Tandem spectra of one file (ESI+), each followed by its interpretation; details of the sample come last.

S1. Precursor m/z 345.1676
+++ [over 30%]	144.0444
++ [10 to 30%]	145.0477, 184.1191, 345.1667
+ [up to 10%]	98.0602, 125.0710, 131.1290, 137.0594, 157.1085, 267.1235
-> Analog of N-[4-[[2-(hydroxyamino)-2-iminoethanimidoyl]amino]butyl]-2-(1-hydroxyindol-3-yl)-2-oxoacetamide (N=C(NCCCCNC(=O)C(=O)c1cn(O)c2ccccc12)C(N)=NO); mass difference -15.9949, -O. Ion C16H21N6O3+, neutral C16H20N6O3. The formula is firmer than the structure. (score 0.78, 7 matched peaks). RT 126 s.
Fragment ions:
  345.1667 = C16H21N6O3+ (precursor)
  267.1235 = C15H15N4O+
  184.1191 = C7H14N5O+
  157.1085 = C6H13N4O+
  144.0444 = C9H6NO+
  131.1290 = C5H15N4+
  125.0710 = C6H9N2O+

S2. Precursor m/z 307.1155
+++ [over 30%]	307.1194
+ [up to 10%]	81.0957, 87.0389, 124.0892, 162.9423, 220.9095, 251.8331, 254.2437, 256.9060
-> Unassigned. RT 130 s.

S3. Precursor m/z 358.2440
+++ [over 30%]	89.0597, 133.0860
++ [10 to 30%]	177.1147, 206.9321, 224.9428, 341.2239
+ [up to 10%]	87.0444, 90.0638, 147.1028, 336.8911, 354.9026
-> C15H36NO8+; most likely C15H32O8 as [M+NH4]+. No structure assigned. Likely class: Organooxygen compounds. Estimated probability 0.97. RT 123 s.
Structure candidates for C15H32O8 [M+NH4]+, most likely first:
  COCCOCCOCCOCCOCCOCCOCCO: 0.30
  OCCCOCCOCCOCCOCCOCCOCCO: 0.19
  CC(O)COCCOCCOCCOCCOCCOCCO: 0.17
  CC(CO)OCCOCCOCCOCCOCCOCCO (in silico): 0.03
  something else: 0.31
Fragment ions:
  177.1147 = C11H15NO+•
  133.0860 = C6H13O3+
  89.0597 = C4H9O2+
  87.0444 = C4H7O2+

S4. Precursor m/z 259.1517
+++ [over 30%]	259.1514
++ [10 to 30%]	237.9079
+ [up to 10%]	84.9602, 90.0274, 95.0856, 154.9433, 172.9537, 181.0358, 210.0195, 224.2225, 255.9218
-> No annotation. RT 127 s.

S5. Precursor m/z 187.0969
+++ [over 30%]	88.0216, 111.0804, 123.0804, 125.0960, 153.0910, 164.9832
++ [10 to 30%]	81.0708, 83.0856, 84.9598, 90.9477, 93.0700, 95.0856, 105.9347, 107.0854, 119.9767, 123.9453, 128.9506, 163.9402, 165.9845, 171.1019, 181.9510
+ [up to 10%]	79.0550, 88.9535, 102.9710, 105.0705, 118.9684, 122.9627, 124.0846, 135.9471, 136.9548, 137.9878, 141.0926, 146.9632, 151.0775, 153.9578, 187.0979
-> C9H15O4+; most likely C9H14O4 as [M+H]+. No structure assigned. Estimated probability 0.95. RT 124 s.
Fragment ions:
  187.0979 = C9H15O4+ (precursor)
  125.0960 = C8H13O+
  123.0804 = C8H11O+
  111.0804 = C7H11O+
  107.0854 = C8H11+
  105.0705 = C8H9+
  95.0856 = C7H11+
  93.0700 = C7H9+
  83.0856 = C6H11+
  81.0708 = C6H9+
  79.0550 = C6H7+

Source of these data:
Source: Zea mays with Bacillus subtilis
Acquired on: Q-Exactive
Preparation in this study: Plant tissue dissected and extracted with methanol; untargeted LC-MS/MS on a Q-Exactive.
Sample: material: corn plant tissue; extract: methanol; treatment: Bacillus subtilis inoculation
Study: Corn-Bacillus Interaction V
Tags: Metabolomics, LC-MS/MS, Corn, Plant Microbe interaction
